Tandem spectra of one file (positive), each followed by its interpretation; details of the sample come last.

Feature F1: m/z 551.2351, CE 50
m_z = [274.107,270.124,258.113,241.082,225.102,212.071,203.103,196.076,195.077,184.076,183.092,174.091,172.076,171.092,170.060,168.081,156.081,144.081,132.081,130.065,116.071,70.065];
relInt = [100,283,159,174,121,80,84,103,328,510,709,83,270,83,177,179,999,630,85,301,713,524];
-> Best formula C23H36F2N4O7S as [M+H]+; not identified further.

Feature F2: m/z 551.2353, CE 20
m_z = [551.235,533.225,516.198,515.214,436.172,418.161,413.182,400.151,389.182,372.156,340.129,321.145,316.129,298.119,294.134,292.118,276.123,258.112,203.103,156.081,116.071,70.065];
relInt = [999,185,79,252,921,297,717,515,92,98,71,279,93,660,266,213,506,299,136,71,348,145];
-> Ion formula C25H35N4O10+; adduct and structure open.

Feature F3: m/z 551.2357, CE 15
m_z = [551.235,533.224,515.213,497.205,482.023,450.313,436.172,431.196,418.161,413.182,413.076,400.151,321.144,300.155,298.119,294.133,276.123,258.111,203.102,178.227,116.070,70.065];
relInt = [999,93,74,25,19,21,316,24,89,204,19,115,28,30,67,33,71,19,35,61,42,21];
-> C25H35N4O10+; most likely C25H34N4O10 as [M+H]+. No structure assigned.

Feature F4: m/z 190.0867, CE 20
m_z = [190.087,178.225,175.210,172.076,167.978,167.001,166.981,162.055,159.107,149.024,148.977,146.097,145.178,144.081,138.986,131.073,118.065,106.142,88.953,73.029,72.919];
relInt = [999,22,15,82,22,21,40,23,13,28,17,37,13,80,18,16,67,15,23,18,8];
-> Ion formula C11H12NO2+; adduct and structure open.

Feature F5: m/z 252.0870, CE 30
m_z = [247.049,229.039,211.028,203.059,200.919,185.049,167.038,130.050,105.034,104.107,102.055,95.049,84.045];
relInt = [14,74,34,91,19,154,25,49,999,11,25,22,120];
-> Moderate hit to 2-(phenylcarbonylamino)pentanedioic acid, O=C(O)CCC(N=C(O)c1ccccc1)C(=O)O; C12H13NO5 as [M+H]+. The formula is firmer than the structure. Compound class: Organic acids and derivatives > Carboxylic acids and derivatives. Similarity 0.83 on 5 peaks.

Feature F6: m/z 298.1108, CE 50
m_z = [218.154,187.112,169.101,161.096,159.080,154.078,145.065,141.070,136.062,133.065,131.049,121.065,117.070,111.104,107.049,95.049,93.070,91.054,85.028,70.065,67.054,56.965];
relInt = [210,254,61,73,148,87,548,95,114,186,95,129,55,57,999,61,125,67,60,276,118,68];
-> C14H20NO4S+; most likely C14H19NO4S as [M+H]+. No structure assigned.

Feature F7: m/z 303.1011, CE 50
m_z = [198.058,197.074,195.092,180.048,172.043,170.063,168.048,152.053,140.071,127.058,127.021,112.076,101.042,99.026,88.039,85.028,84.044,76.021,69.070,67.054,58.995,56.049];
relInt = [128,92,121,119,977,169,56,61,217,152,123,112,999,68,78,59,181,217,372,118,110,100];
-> C12H19N2O5S+; most likely C12H18N2O5S as [M+H]+. No structure assigned. Likely class: Carboxylic acids and derivatives.

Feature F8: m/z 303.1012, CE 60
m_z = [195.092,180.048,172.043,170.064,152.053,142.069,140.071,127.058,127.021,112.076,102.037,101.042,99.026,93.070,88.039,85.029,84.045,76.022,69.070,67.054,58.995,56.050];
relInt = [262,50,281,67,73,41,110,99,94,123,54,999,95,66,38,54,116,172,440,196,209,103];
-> C12H19N2O5S+; most likely C12H18N2O5S as [M+H]+. No structure assigned. Likely class: Carboxylic acids and derivatives.

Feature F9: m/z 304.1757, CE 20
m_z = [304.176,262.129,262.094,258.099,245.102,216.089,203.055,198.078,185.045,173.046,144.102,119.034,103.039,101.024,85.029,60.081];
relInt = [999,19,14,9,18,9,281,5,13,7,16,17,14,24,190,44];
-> Level 3: CAR 7:1;O2 | C14H25NO6 | [M+H]+. Only the carbons, unsaturation and extra oxygens of the chain are known.

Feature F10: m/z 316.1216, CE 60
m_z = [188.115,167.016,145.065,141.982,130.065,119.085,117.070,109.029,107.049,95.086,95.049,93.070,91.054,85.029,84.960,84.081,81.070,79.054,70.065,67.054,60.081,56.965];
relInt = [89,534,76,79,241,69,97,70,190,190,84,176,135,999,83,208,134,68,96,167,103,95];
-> Ion formula C14H22NO5S+; adduct and structure open.

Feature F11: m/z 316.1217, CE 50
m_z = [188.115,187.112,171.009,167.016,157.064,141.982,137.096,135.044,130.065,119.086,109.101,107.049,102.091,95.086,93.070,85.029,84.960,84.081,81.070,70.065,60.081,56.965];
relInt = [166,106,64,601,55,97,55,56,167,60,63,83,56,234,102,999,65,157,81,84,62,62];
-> Ion formula C14H22NO5S+; adduct and structure open.

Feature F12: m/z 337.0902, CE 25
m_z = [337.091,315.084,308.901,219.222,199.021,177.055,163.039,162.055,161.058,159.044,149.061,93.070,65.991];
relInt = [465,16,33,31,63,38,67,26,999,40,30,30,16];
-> C14H18NaO8+; most likely C14H18O8 as [M+Na]+. No structure assigned.
Chance of each structure for C14H18O8 [M+Na]+: tyrosol glucuronide, O=C(O)C1OC(Oc2ccc(CCO)cc2)C(O)C(O)C1O 0.05; O=C(O)C1OC(Oc2ccccc2CCO)C(O)C(O)C1O (in silico) 0.05; something else 0.90

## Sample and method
Organism listed for the study: Homo sapiens
Dataset: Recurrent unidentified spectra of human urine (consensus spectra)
